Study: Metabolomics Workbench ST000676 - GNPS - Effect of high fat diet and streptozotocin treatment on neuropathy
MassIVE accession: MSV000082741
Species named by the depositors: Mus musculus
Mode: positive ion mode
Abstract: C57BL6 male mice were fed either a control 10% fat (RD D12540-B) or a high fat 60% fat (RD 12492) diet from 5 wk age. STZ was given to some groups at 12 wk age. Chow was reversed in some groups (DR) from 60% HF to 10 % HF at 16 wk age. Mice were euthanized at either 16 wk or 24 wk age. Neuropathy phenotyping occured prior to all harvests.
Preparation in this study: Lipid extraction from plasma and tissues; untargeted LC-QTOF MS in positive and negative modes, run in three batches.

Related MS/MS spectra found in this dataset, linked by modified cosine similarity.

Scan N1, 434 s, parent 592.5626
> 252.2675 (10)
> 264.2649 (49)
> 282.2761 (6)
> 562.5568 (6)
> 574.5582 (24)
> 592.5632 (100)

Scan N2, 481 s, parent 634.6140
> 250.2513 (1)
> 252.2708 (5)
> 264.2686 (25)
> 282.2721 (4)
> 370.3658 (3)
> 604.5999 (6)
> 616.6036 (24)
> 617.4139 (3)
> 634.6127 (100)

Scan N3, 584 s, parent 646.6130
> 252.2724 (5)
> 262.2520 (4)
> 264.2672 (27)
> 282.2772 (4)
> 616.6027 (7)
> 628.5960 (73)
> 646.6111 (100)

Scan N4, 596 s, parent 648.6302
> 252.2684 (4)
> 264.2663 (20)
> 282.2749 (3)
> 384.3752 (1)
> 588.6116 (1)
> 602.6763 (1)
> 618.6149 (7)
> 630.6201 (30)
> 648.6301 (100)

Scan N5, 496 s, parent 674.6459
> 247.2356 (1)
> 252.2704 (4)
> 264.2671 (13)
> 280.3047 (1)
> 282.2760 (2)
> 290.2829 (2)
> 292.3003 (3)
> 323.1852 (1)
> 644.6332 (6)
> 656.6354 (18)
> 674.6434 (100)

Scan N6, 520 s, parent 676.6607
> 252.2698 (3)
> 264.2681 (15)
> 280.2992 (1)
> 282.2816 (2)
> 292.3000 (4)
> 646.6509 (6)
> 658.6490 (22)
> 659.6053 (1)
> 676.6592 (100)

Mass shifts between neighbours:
N2 vs N1: delta m/z 42.0513, +C3H6
N4 vs N2: delta m/z 14.0163, +CH2
N4 vs N3: delta m/z 2.0172, +H2
N6 vs N3: delta m/z 30.0477, +C2H6
N5 vs N3: delta m/z 28.0329, +C2H4

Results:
N1: [M+H]+ of Cer 38:2;O2, C38H73NO3; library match, given at the level the spectrum supports. (ceramide)
N2: The ion is C41H80NO3+. Class: Sphingolipids.
N4: The ion is C42H82NO3+. Class: Sphingolipids.
N3: Fragments are those of a ceramide. Mass fits Cer 18:1;O2/24:2, C42H79NO3, as [M+H]+. Double-bond positions are not determined.
N6: The ion is C44H86NO3+. Class: Sphingolipids.
N5: Head-group and chain ions give ceramide: Cer 18:1;O2/26:2, C44H83NO3, [M+H]+.
